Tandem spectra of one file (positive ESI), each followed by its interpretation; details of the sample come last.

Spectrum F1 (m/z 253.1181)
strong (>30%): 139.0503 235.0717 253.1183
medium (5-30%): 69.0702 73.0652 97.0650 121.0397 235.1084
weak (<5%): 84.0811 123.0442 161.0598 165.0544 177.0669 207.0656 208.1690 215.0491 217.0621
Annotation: Likely formula C12H16N2O4 ([M+H]+, ion C12H17N2O4+). (p = 0.93). Observed at 0.5 min.
Assigned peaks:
  m/z 253.1183 C12H17N2O4+ (precursor)
  m/z 235.1084 C12H15N2O3+ (H2O lost)
  m/z 207.0656 C11H11O4+ (CH6N2 lost)
  m/z 177.0669 C9H9N2O2+ (C3H8O2 lost)
  m/z 165.0544 C9H9O3+ (C3H8N2O lost)
  m/z 161.0598 C10H9O2+ (C2H8N2O2 lost)
  m/z 139.0503 C6H7N2O2+
  m/z 121.0397 C6H5N2O+
  m/z 97.0650 C6H9O+
  m/z 84.0811 C5H10N+
  m/z 73.0652 C4H9O+
  m/z 69.0702 C5H9+

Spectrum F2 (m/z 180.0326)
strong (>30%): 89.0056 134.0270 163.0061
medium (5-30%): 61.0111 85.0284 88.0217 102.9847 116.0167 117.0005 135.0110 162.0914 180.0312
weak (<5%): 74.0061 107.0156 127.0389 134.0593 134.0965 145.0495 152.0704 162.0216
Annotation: Putatively S-carboxymethyl-l-cysteine (C5H9NO4S, [M+H]+): NC(CSCC(=O)O)C(=O)O Isomers are not excluded. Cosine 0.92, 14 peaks. Observed at 0.5 min.
Assigned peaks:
  m/z 180.0312 C5H10NO4S+ (precursor)
  m/z 163.0061 C5H7O4S+ (NH3 lost)
  m/z 162.0216 C5H8NO3S+ (H2O lost)
  m/z 135.0110 C4H7O3S+ (CH3NO lost)
  m/z 134.0270 C4H8NO2S+ (CH2O2 lost)
  m/z 117.0005 C4H5O2S+ (CH5NO2 lost)
  m/z 116.0167 C4H6NOS+ (CH2O2 + H2O lost)
  m/z 107.0156 C3H7O2S+ (C2H3NO2 lost)
  m/z 102.9847 C3H3O2S+ (C2H7NO2 lost)
  m/z 89.0056 C3H5OS+ (C2H5NO3 lost)
  m/z 88.0217 C3H6NS+ (C2H4O4 lost)
  m/z 74.0061 C2H4NS+
  m/z 61.0111 C2H5S+

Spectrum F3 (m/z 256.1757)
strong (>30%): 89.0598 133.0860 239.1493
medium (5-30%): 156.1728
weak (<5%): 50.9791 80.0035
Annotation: [M+NH4]+ of C10H22O6: pentaethylene glycol, OCCOCCOCCOCCOCCO. (p = 0.90). Observed at 0.6 min.
Assigned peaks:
  m/z 239.1493 C10H23O6+ (NH3 lost)
  m/z 133.0860 C6H13O3+ (piece *CCOCCOCCO)
  m/z 89.0598 C4H9O2+ (piece *CCOCCO)
Chance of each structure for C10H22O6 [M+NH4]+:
  pentaethylene glycol, OCCOCCOCCOCCOCCO, p=0.90
  something else, p=0.10

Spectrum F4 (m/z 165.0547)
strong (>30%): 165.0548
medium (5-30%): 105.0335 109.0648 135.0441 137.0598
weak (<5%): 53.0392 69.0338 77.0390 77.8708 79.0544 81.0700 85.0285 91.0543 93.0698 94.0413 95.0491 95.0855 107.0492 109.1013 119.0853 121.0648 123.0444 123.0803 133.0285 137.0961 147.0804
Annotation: The ion is C9H9O3+. (p = 1.00). Observed at 0.6 min.
Assigned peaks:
  m/z 165.0548 C9H9O3+ (precursor)
  m/z 137.0598 C8H9O2+ (CO lost)
  m/z 135.0441 C8H7O2+ (CH2O lost)
  m/z 109.0648 C7H9O+ (C2O2 lost)
  m/z 107.0492 C7H7O+ (C2H2O2 lost)
  m/z 105.0335 C7H5O+ (C2H4O2 lost)
  m/z 95.0491 C6H7O+ (C3H2O2 lost)
  m/z 91.0543 C7H7+ (C2H2O3 lost)
  m/z 85.0285 C4H5O2+ (C5H4O lost)
  m/z 81.0700 C6H9+ (C3O3 lost)
  m/z 79.0544 C6H7+ (C3H2O3 lost)
  m/z 69.0338 C4H5O+ (C5H4O2 lost)

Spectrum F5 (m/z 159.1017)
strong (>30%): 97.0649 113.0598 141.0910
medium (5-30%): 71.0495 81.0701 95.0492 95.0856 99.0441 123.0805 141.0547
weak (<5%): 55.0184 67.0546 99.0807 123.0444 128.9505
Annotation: Likely formula C8H14O3 ([M+H]+, ion C8H15O3+). (p = 0.87). Observed at 0.7 min.
Assigned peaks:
  m/z 141.0910 C8H13O2+ (H2O lost)
  m/z 123.0805 C8H11O+ (2 H2O lost)
  m/z 113.0598 C6H9O2+ (C2H6O lost)
  m/z 99.0441 C5H7O2+ (C3H8O lost)
  m/z 97.0649 C6H9O+ (C2H6O2 lost)
  m/z 95.0856 C7H11+ (CH2O2 + H2O lost)
  m/z 95.0492 C6H7O+ (C2H8O2 lost)
  m/z 81.0701 C6H9+ (C2H6O3 lost)
  m/z 71.0495 C4H7O+ (C4H8O2 lost)
Chance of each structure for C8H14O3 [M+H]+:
  7-keto-n-caprylic acid, CC(=O)CCCCCC(=O)O, p=0.10
  3-(oxan-3-yl)propanoic acid, O=C(O)CCC1CCCOC1, p=0.06
  2-(2,5-dimethyloxolan-3-yl)acetic acid, CC1CC(CC(=O)O)C(C)O1, p=0.04
  something else, p=0.80

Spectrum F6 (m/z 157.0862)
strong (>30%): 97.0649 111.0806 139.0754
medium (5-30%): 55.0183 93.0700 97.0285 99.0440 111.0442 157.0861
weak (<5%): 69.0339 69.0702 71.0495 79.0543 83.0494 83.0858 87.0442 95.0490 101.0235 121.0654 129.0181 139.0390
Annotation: The ion is C8H13O3+. (p = 1.00). Observed at 0.7 min.
Assigned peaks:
  m/z 157.0861 C8H13O3+ (precursor)
  m/z 139.0754 C8H11O2+ (H2O lost)
  m/z 111.0806 C7H11O+ (CH2O2 lost)
  m/z 111.0442 C6H7O2+ (C2H6O lost)
  m/z 99.0440 C5H7O2+ (C3H6O lost)
  m/z 97.0649 C6H9O+ (C2H4O2 lost)
  m/z 97.0285 C5H5O2+ (C3H8O lost)
  m/z 93.0700 C7H9+ (CH2O2 + H2O lost)
  m/z 87.0442 C4H7O2+ (C4H6O lost)
  m/z 71.0495 C4H7O+ (C4H6O2 lost)
  m/z 69.0702 C5H9+ (C3H4O3 lost)
  m/z 55.0183 C3H3O+

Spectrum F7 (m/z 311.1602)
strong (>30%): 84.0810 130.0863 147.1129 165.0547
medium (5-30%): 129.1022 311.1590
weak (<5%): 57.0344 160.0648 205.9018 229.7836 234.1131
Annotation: Likely formula C15H22N2O5 ([M+H]+, ion C15H23N2O5+). (p = 0.91). Observed at 0.7 min.
Assigned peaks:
  m/z 311.1590 C15H23N2O5+ (precursor)
  m/z 165.0547 C9H9O3+
  m/z 147.1129 C6H15N2O2+
  m/z 130.0863 C6H12NO2+
  m/z 129.1022 C6H13N2O+
  m/z 84.0810 C5H10N+
Chance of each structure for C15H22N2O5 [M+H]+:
  NCCCCC(NC(Cc1ccc(O)cc1)C(=O)O)C(=O)O, p=0.28
  NC(CCCCNC(Cc1ccc(O)cc1)C(=O)O)C(=O)O, p=0.21
  something else, p=0.51

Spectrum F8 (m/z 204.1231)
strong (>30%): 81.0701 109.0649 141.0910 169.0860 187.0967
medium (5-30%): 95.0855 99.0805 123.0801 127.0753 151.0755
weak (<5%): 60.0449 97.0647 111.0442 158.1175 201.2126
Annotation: The ion is C9H18NO4+. (p = 1.00). Observed at 0.7 min.
Assigned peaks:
  m/z 187.0967 C9H15O4+ (NH3 lost)
  m/z 169.0860 C9H13O3+ (H2O + NH3 lost)
  m/z 151.0755 C9H11O2+ (2 H2O + NH3 lost)
  m/z 141.0910 C8H13O2+ (CH5NO2 lost)
  m/z 127.0753 C7H11O2+ (C2H7NO2 lost)
  m/z 123.0801 C8H11O+ (CH7NO3 lost)
  m/z 109.0649 C7H9O+ (C2H9NO3 lost)
  m/z 99.0805 C6H11O+
  m/z 95.0855 C7H11+
  m/z 81.0701 C6H9+

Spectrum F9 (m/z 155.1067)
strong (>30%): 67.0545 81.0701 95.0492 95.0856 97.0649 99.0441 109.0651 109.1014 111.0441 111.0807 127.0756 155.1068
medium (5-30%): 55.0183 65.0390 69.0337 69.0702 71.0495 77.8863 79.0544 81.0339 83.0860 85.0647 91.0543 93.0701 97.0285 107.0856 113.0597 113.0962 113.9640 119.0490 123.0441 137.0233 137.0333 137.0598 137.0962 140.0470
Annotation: Likely formula C9H14O2 ([M+H]+, ion C9H15O2+). (p = 0.86). Observed at 0.8 min.
Assigned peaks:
  m/z 155.1068 C9H15O2+ (precursor)
  m/z 137.0962 C9H13O+ (H2O lost)
  m/z 127.0756 C7H11O2+ (C2H4 lost)
  m/z 113.0962 C7H13O+ (C2H2O lost)
  m/z 113.0597 C6H9O2+ (C3H6 lost)
  m/z 111.0807 C7H11O+ (C2H4O lost)
  m/z 111.0441 C6H7O2+ (C3H8 lost)
  m/z 109.1014 C8H13+ (CH2O2 lost)
  m/z 109.0651 C7H9O+ (C2H6O lost)
  m/z 107.0856 C8H11+ (CH4O2 lost)
  m/z 99.0441 C5H7O2+ (C4H8 lost)
  m/z 97.0649 C6H9O+ (C3H6O lost)
  m/z 97.0285 C5H5O2+ (C4H10 lost)
  m/z 95.0856 C7H11+ (C2H4O2 lost)
  m/z 95.0492 C6H7O+ (C3H8O lost)
  m/z 93.0701 C7H9+ (C2H6O2 lost)
  m/z 91.0543 C7H7+ (C2H8O2 lost)
  m/z 85.0647 C5H9O+ (C4H6O lost)
  m/z 83.0860 C6H11+ (C3H4O2 lost)
  m/z 81.0701 C6H9+ (C3H6O2 lost)
  m/z 81.0339 C5H5O+ (C4H10O lost)
  m/z 79.0544 C6H7+ (C3H8O2 lost)
  m/z 71.0495 C4H7O+ (C5H8O lost)
  m/z 69.0702 C5H9+ (C4H6O2 lost)
  m/z 69.0337 C4H5O+ (C5H10O lost)
  m/z 67.0545 C5H7+ (C4H8O2 lost)
  m/z 65.0390 C5H5+ (C4H10O2 lost)
  m/z 55.0183 C3H3O+

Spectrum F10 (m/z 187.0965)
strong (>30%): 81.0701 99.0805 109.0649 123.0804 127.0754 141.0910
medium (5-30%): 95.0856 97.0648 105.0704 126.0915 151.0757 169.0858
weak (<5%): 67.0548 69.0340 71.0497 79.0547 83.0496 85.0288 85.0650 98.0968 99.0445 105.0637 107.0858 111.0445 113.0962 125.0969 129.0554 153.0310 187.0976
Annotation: Likely formula C9H14O4 ([M+H]+, ion C9H15O4+). (p = 0.96). Observed at 0.8 min.
Assigned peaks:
  m/z 187.0976 C9H15O4+ (precursor)
  m/z 169.0858 C9H13O3+ (H2O lost)
  m/z 151.0757 C9H11O2+ (2 H2O lost)
  m/z 141.0910 C8H13O2+ (CH2O2 lost)
  m/z 127.0754 C7H11O2+ (C2H4O2 lost)
  m/z 123.0804 C8H11O+ (CH2O2 + H2O lost)
  m/z 111.0445 C6H7O2+ (C3H8O2 lost)
  m/z 109.0649 C7H9O+ (C2H6O3 lost)
  m/z 105.0704 C8H9+ (CH6O4 lost)
  m/z 99.0805 C6H11O+ (C3H4O3 lost)
  m/z 97.0648 C6H9O+ (C3H6O3 lost)
  m/z 95.0856 C7H11+ (C2H4O4 lost)
  m/z 81.0701 C6H9+
  m/z 79.0547 C6H7+

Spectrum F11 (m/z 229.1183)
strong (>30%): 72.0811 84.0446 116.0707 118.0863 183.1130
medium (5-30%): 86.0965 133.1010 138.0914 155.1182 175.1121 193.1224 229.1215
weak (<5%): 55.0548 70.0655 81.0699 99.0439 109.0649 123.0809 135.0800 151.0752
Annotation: The ion is C10H17N2O4+. (p = 1.00). Observed at 0.9 min.
Assigned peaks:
  m/z 183.1130 C9H15N2O2+ (CH2O2 lost)
  m/z 155.1182 C8H15N2O+ (C2H2O3 lost)
  m/z 138.0914 C8H12NO+ (C2H5NO3 lost)
  m/z 118.0863 C5H12NO2+
  m/z 116.0707 C5H10NO2+
  m/z 86.0965 C5H12N+
  m/z 84.0446 C4H6NO+
  m/z 72.0811 C4H10N+
  m/z 55.0548 C4H7+
Chance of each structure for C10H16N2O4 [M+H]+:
  Pyroglutamylvaline, CC(C)C(NC(=O)C1CCC(=O)N1)C(=O)O, p=0.29
  3-(3,6-dioxo-5-propan-2-ylpiperazin-2-yl)propanoic acid, CC(C)C1NC(=O)C(CCC(=O)O)NC1=O, p=0.07
  something else, p=0.64

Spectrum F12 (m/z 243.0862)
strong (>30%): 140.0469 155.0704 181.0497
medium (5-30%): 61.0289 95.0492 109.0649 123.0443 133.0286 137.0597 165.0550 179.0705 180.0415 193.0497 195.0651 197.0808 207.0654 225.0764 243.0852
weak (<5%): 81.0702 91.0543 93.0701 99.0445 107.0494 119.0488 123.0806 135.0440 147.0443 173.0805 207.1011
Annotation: Likely formula C11H14O6 ([M+H]+, ion C11H15O6+). (p = 0.99). Observed at 1.0 min.
Assigned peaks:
  m/z 243.0852 C11H15O6+ (precursor)
  m/z 225.0764 C11H13O5+ (H2O lost)
  m/z 207.0654 C11H11O4+ (2 H2O lost)
  m/z 197.0808 C10H13O4+ (CH2O2 lost)
  m/z 195.0651 C10H11O4+ (CH4O2 lost)
  m/z 193.0497 C10H9O4+ (CH6O2 lost)
  m/z 181.0497 C9H9O4+ (C2H6O2 lost)
  m/z 179.0705 C10H11O3+ (CH2O2 + H2O lost)
  m/z 165.0550 C9H9O3+ (C2H6O3 lost)
  m/z 155.0704 C8H11O3+ (C3H4O3 lost)
  m/z 140.0469 C7H8O3+•
  m/z 137.0597 C8H9O2+
  m/z 133.0286 C8H5O2+
  m/z 123.0443 C7H7O2+
  m/z 109.0649 C7H9O+
  m/z 95.0492 C6H7O+
  m/z 91.0543 C7H7+
  m/z 61.0289 C2H5O2+
Chance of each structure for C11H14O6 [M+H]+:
  2,3-dihydroxy-1-(4-hydroxy-3,5-dimethoxyphenyl)propan-1-one, COc1cc(C(=O)C(O)CO)cc(OC)c1O, p=0.48
  methyl 2-hydroxy-2-(4-hydroxy-3,5-dimethoxyphenyl)acetate, COC(=O)C(O)c1cc(OC)c(O)c(OC)c1, p=0.04
  something else, p=0.48

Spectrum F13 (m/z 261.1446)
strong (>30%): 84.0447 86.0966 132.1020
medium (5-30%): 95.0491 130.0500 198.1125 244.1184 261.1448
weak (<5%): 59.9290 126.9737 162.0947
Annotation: C11H20N2O5, seen as [M+H]+. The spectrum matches gamma-Glutamylleucine, CC(C)CC(N=C(O)CCC(N)C(=O)O)C(=O)O (MSI level 2). Isomers are not excluded. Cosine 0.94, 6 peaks. Observed at 1.0 min.
Assigned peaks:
  m/z 261.1448 C11H21N2O5+ (precursor)
  m/z 244.1184 C11H18NO5+ (NH3 lost)
  m/z 198.1125 C10H16NO3+ (CH5NO2 lost)
  m/z 132.1020 C6H14NO2+
  m/z 130.0500 C5H8NO3+
  m/z 86.0966 C5H12N+
  m/z 84.0447 C4H6NO+

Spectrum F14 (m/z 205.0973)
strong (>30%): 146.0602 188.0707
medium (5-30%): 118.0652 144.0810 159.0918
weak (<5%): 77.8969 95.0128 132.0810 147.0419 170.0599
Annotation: Neutral formula C11H12N2O2 ([M+H]+); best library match Tryptophan, SMILES NC(Cc1c[nH]c2ccccc12)C(=O)O. Ambiguous: O=C(O)CNCc1c[nH]c2ccccc12 fits too. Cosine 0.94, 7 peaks. Observed at 1.0 min.
Assigned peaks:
  m/z 188.0707 C11H10NO2+ (NH3 lost)
  m/z 170.0599 C11H8NO+ (H2O + NH3 lost)
  m/z 159.0918 C10H11N2+ (CH2O2 lost)
  m/z 146.0602 C9H8NO+ (C2H5NO lost)
  m/z 144.0810 C10H10N+ (CH3NO2 lost)
  m/z 132.0810 C9H10N+ (C2H3NO2 lost)
  m/z 118.0652 C8H8N+ (C3H5NO2 lost)

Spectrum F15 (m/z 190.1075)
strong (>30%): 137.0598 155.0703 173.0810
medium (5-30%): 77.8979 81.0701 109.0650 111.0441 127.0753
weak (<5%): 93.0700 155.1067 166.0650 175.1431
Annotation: The ion is C8H16NO4+. (p = 1.00). Observed at 1.1 min.
Assigned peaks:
  m/z 173.0810 C8H13O4+ (NH3 lost)
  m/z 155.0703 C8H11O3+ (H2O + NH3 lost)
  m/z 137.0598 C8H9O2+ (2 H2O + NH3 lost)
  m/z 127.0753 C7H11O2+ (CH5NO2 lost)
  m/z 111.0441 C6H7O2+ (C2H9NO2 lost)
  m/z 109.0650 C7H9O+ (CH7NO3 lost)
  m/z 81.0701 C6H9+

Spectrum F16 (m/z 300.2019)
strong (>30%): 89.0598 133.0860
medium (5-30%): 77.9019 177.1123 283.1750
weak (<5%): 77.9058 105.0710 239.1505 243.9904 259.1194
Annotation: [M+NH4]+ of C12H26O7: Hexaethylene glycol, OCCOCCOCCOCCOCCOCCO. Likely class: Organooxygen compounds. (p = 0.93). Observed at 1.2 min.
Assigned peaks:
  m/z 283.1750 C12H27O7+ (NH3 lost)
  m/z 133.0860 C6H13O3+ (piece *CCOCCOCCO)
  m/z 89.0598 C4H9O2+ (piece *CCOCCO)
Chance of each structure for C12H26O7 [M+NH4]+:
  Hexaethylene glycol, OCCOCCOCCOCCOCCOCCO, p=0.93
  something else, p=0.07

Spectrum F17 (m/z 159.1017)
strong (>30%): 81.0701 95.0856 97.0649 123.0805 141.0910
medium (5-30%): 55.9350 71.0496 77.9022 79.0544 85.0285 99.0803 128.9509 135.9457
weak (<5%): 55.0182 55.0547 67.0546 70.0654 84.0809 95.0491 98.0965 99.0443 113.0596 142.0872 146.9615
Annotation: Likely formula C8H14O3 ([M+H]+, ion C8H15O3+). (p = 0.93). Observed at 1.2 min.
Assigned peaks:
  m/z 141.0910 C8H13O2+ (H2O lost)
  m/z 123.0805 C8H11O+ (2 H2O lost)
  m/z 99.0803 C6H11O+ (C2H4O2 lost)
  m/z 97.0649 C6H9O+ (C2H6O2 lost)
  m/z 95.0856 C7H11+ (CH2O2 + H2O lost)
  m/z 85.0285 C4H5O2+ (C4H10O lost)
  m/z 81.0701 C6H9+ (C2H6O3 lost)
  m/z 79.0544 C6H7+ (C2H8O3 lost)
  m/z 71.0496 C4H7O+ (C4H8O2 lost)
  m/z 67.0546 C5H7+ (C3H8O3 lost)

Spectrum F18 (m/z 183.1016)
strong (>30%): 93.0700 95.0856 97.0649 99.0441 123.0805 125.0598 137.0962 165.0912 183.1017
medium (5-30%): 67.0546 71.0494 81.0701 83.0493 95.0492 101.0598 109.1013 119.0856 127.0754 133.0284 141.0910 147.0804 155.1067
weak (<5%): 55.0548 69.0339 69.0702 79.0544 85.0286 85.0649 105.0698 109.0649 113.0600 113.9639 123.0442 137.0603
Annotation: The ion is C10H15O3+. (p = 1.00). Observed at 1.2 min.
Assigned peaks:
  m/z 183.1017 C10H15O3+ (precursor)
  m/z 165.0912 C10H13O2+ (H2O lost)
  m/z 155.1067 C9H15O2+ (CO lost)
  m/z 147.0804 C10H11O+ (2 H2O lost)
  m/z 141.0910 C8H13O2+ (C2H2O lost)
  m/z 137.0962 C9H13O+ (CH2O2 lost)
  m/z 127.0754 C7H11O2+ (C3H4O lost)
  m/z 125.0598 C7H9O2+ (C3H6O lost)
  m/z 123.0805 C8H11O+ (C2H4O2 lost)
  m/z 123.0442 C7H7O2+ (C3H8O lost)
  m/z 119.0856 C9H11+ (CH2O2 + H2O lost)
  m/z 113.0600 C6H9O2+ (C4H6O lost)
  m/z 109.1013 C8H13+ (C2H2O3 lost)
  m/z 109.0649 C7H9O+ (C3H6O2 lost)
  m/z 105.0698 C8H9+ (C2H6O3 lost)
  m/z 101.0598 C5H9O2+ (C5H6O lost)
  m/z 99.0441 C5H7O2+ (C5H8O lost)
  m/z 97.0649 C6H9O+ (C4H6O2 lost)
  m/z 95.0856 C7H11+ (C3H4O3 lost)
  m/z 95.0492 C6H7O+ (C4H8O2 lost)
  m/z 93.0700 C7H9+ (C3H6O3 lost)
  m/z 83.0493 C5H7O+
  m/z 81.0701 C6H9+
  m/z 79.0544 C6H7+
  m/z 71.0494 C4H7O+
  m/z 67.0546 C5H7+
  m/z 55.0548 C4H7+

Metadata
Species: Homo sapiens
Instrument: Q Exactive
Material: skin swab
Title: Pharm vs Control Skin study
Keywords: Skin, Metabolomics, Drugs
